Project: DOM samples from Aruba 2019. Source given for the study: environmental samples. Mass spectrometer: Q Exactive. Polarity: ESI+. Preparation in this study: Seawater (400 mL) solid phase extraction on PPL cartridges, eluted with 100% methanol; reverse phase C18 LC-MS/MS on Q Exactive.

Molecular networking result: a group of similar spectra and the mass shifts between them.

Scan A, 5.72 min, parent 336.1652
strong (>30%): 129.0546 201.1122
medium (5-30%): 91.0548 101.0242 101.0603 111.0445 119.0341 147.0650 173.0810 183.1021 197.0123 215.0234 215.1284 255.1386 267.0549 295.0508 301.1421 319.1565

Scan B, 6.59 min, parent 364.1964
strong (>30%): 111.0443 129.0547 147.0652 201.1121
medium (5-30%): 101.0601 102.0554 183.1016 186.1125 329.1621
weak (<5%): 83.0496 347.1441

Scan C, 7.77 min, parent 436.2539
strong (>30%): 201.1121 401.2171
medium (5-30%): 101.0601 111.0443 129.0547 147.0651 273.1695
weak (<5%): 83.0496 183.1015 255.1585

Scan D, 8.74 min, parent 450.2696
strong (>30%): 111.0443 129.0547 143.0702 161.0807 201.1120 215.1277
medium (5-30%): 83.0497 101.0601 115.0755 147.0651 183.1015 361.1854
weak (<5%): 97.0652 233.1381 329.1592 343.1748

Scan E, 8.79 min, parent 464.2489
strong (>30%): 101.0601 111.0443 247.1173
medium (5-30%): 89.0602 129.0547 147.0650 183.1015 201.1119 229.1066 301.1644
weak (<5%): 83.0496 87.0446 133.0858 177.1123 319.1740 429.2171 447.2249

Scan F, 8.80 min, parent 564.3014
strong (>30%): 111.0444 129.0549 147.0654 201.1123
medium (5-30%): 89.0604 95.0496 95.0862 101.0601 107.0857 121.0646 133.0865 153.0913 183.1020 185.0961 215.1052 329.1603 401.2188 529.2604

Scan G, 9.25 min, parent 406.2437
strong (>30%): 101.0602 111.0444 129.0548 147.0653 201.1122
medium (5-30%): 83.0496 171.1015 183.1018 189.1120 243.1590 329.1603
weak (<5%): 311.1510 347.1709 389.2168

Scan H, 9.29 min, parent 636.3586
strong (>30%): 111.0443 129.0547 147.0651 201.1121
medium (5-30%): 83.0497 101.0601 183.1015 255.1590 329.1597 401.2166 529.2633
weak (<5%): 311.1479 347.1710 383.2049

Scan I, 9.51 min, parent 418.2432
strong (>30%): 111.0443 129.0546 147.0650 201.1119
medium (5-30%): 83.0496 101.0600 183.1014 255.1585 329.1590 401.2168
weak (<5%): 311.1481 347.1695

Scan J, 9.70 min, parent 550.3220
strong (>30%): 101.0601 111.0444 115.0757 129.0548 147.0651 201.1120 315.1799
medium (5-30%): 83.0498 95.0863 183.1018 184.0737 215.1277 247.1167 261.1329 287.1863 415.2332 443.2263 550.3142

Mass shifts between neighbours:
I to H: +218.1154, +C10H18O5
G to I: +11.9995, +C
I to C: +18.0107, +H2O
B to I: +54.0469, +C4H6
I to F: +146.0582, +C6H10O4
D to H: +186.0890, +C9H14O4
J to H: +86.0366, +C4H6O2
A to H: +300.1934, +C16H28O5
G to E: +58.0052, +C2H2O2

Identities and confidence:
I: Tentative: (AA-BD)2 cylic (C20H32O8, [M+NH4]+), O=C1CCCCC(=O)OCCCCOC(=O)CCCCC(=O)OCCCCO1, or a close isomer.
H: C30H54NO13+; most likely C30H50O13 as [M+NH4]+. No structure assigned.
G: C19H36NO8+; most likely C19H32O8 as [M+NH4]+. No structure assigned.
C: Composition C20H38NO9+; not identified further.
B: Composition C16H30NO8+; not identified further.
F: C26H46NO12+; most likely C26H42O12 as [M+NH4]+. No structure assigned. (p = 0.96)
D: C21H40NO9+; most likely C21H36O9 as [M+NH4]+. No structure assigned.
J: C26H48NO11+; most likely C26H44O11 as [M+NH4]+. No structure assigned.
A: C14H26NO8+; most likely C14H22O8 as [M+NH4]+. No structure assigned.
E: C21H38NO10+; most likely C21H34O10 as [M+NH4]+. No structure assigned.
